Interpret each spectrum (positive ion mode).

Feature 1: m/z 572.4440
{"peakList": {"81.0711": 0.13,"83.0854": 0.03,"85.1005": [0.17, "C6H13+"],"89.0047": 0.05,"89.0604": [1.00, "C4H9O2+"],"97.1015": [0.05, "C7H13+"],"117.0917": [0.11, "C6H13O2+"],"133.0851": [0.86, "C6H13O3+"],"134.0898": 0.05,"175.1081": 0.06,"177.1126": [0.38, "C8H17O4+"],"195.1230": [0.14, "C8H19O5+"],"308.2615": 0.08,"371.2261": [0.09, "C16H35O9+"],"373.2361": 0.04,"374.2379": 0.05,"415.2489": 0.07,"417.1977": 0.04,"495.1843": 0.06,"555.3470": 0.04,"555.4108": [0.09, "C28H59O10+ loss of NH3"],"572.4379": [0.07, "C28H62NO10+ (precursor)"]}}
Interpretation: Likely formula C28H58O10 ([M+NH4]+, ion C28H62NO10+). Likely class: Organooxygen compounds. (p = 0.93). Retention time: 12.0 min.
Candidates for C28H58O10 [M+NH4]+, with the chance of each: CCCCCCCCCCOCCOCCOCCOCCOCCOCCOCCOCCOCCO (0.07); CCCCCCC(CCC)OCCOCCOCCOCCOCCOCCOCCOCCOCCO (0.05); CCCCCCCCC(C)OCCOCCOCCOCCOCCOCCOCCOCCOCCO (in silico) (0.04); not listed (0.84)

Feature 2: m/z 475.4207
{"peakList": {"83.0842": 0.13,"85.1008": [0.06, "C6H13+"],"89.0591": 0.30,"100.1119": 0.34,"107.0482": [1.00, "C7H7O+"],"121.0655": [0.18, "C8H9O+"],"149.0207": 0.09,"149.0592": [0.33, "C9H9O2+"],"175.1114": [0.09, "C12H15O+"],"205.1212": [0.16, "C13H17O2+"],"239.1470": 0.12,"307.1095": 0.12,"307.1267": 0.04}}
Interpretation: Likely formula C31H54O3 ([M+H]+, ion C31H55O3+). (p = 0.92). Retention time: 12.2 min.
Candidates for C31H54O3 [M+H]+, with the chance of each: octadecyl 3-(3-tert-butyl-4-hydroxyphenyl)propanoate, CCCCCCCCCCCCCCCCCCOC(=O)CCc1ccc(O)c(C(C)(C)C)c1 (0.32); hexadecyl 3-[4-hydroxy-3,5-di(propan-2-yl)phenyl]propanoate, CCCCCCCCCCCCCCCCOC(=O)CCc1cc(C(C)C)c(O)c(C(C)C)c1 (0.06); octadecyl 3-(3-butyl-4-hydroxyphenyl)propanoate, CCCCCCCCCCCCCCCCCCOC(=O)CCc1ccc(O)c(CCCC)c1 (0.04); tetradecyl 3-(3,5-ditert-butyl-4-hydroxyphenyl)propanoate, CCCCCCCCCCCCCCOC(=O)CCc1cc(C(C)(C)C)c(O)c(C(C)(C)C)c1 (0.03); not listed (0.55)

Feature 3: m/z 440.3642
{"peakList": {"85.1007": [0.16, "C6H13+"],"87.0439": [0.11, "C4H7O2+"],"89.0591": [0.92, "C4H9O2+"],"99.1148": 0.05,"131.0726": 0.09,"133.0868": [0.42, "C6H13O3+"],"177.1147": [0.20, "C11H15NO+•"],"195.1208": 0.11,"265.1748": 0.07,"273.2410": 0.04,"283.1747": [0.98, "C12H27O7+"],"284.1744": 0.10,"292.1632": 0.06,"311.1418": 0.03,"341.3089": 0.05,"423.3319": [1.00, "C22H47O7+ loss of NH3"],"424.3447": 0.02,"424.3781": 0.02}}
Interpretation: The ion is C22H50NO7+. (p = 1.00). Retention time: 12.5 min.

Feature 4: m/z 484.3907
{"peakList": {"73.0661": 0.08,"85.1007": [0.32, "C6H13+"],"89.0592": [0.46, "C4H9O2+"],"90.0645": 0.13,"105.0673": 0.03,"133.0853": [0.52, "C6H13O3+"],"135.0796": [0.12, "C9H11O+"],"167.0227": 0.07,"173.0936": 0.15,"174.0925": 0.03,"177.1139": [0.35, "C11H15NO+•"],"195.1245": 0.03,"227.0833": 0.39,"228.0833": 0.07,"239.1506": [0.18, "C13H21NO3+•"],"265.1639": [0.05, "C12H25O6+"],"273.2424": 0.06,"283.1755": [0.18, "C12H27O7+"],"285.1760": 0.04,"327.2009": [1.00, "C14H31O8+"],"328.2026": 0.03,"359.1428": 0.02,"371.1566": 0.06,"379.3122": 0.05,"423.3280": 0.06,"467.2215": 0.07,"467.3595": [0.65, "C24H51O8+ loss of NH3"],"468.3629": 0.07}}
Interpretation: The ion is C24H54NO8+. (p = 1.00). Retention time: 13.2 min.

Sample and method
Mass spectrometer: 6560 Q-TOF LC/MS
Study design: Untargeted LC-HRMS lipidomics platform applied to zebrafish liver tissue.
Preparation in this study: Lipid extraction of zebrafish liver; LC-MS/MS on an Agilent 6560 ion mobility Q-TOF, MS2 acquisition of pooled QC samples.
This injection: run type: pooled QC
Dataset: Lipidomics of zebrafish liver tissues
MassIVE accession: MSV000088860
